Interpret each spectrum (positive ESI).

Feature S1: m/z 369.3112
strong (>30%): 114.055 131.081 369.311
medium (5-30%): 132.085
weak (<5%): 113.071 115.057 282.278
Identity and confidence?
Ion formula probably C21H41N2O3+. Elutes at 6.7 min.
Assigned peaks: 369.311: C21H41N2O3+ (precursor); 131.081: C5H11N2O2+; 114.055: C5H8NO2+; 113.071: C5H9N2O+

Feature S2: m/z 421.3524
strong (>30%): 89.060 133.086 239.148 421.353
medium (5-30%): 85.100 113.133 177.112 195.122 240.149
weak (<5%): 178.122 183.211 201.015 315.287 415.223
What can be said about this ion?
C23H49O6+; most likely C23H48O6 as [M+H]+. No structure assigned. Elutes at 6.6 min.
Assigned peaks: 421.353: C23H49O6+ (precursor); 239.148: C10H23O6+; 195.122: C8H19O5+
Candidates for C23H48O6 [M+H]+, with the chance of each: 2-[2-[2-[2-(2-tridecoxyethoxy)ethoxy]ethoxy]ethoxy]ethanol, CCCCCCCCCCCCCOCCOCCOCCOCCOCCO: 0.46; CC(C)CC(C)CC(C)CC(C)COCCOCCOCCOCCOCCO: 0.04; CC(C)CC(C)CCCC(C)CCOCCOCCOCCOCCOCCO: 0.03; something else: 0.47

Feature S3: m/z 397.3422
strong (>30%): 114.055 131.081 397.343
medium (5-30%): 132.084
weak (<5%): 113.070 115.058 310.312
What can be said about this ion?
C23H45N2O3+; most likely C23H44N2O3 as [M+H]+. No structure assigned. Elutes at 7.3 min.
Assigned peaks: 397.343: C23H45N2O3+ (precursor); 131.081: C5H11N2O2+; 114.055: C5H8NO2+; 113.070: C5H9N2O+
Candidates for C23H44N2O3 [M+H]+, with the chance of each: CCCCCCCCCCCCCCCCCC(=O)NCCN1CCOC1=O (in silico): 0.16; something else: 0.84

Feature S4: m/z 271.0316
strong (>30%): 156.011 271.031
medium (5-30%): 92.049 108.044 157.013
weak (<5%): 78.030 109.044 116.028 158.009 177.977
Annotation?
Putatively sulfamethizole (C9H10N4O2S2, [M+H]+): Cc1nnc(NS(=O)(=O)c2ccc(N)cc2)s1 Stereochemistry is not determined. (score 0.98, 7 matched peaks). Elutes at 2.1 min.
Assigned peaks: 271.031: C9H11N4O2S2+ (precursor); 158.009: C6H8NS2+; 156.011: C6H6NO2S+ from *S(=O)(=O)c1ccc(N)cc1; 116.028: C3H6N3S+; 108.044: C6H6NO+; 92.049: C6H6N+ from *c1ccc(N)cc1

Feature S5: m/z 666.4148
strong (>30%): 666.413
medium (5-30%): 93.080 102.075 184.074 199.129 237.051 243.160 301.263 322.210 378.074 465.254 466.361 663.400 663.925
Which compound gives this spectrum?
Lipid: PC 28:6 (C36H60NO8P, [M+H]+). Elutes at 6.0 min.
Assigned peaks: 666.413: C36H61NO8P+ (precursor); 237.051: C8H14O6P+

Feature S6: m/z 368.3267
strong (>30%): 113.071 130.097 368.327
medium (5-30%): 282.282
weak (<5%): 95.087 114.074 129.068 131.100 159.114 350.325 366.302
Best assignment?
C21H42N3O2+; most likely C21H41N3O2 as [M+H]+. No structure assigned. Elutes at 6.5 min.
Assigned peaks: 368.327: C21H42N3O2+ (precursor); 130.097: C5H12N3O+; 113.071: C5H9N2O+
Candidates for C21H41N3O2 [M+H]+, with the chance of each: CCCCCCCCCCCCCCCC(=O)NCCN1CCNC1=O (in silico): 0.24; something else: 0.76
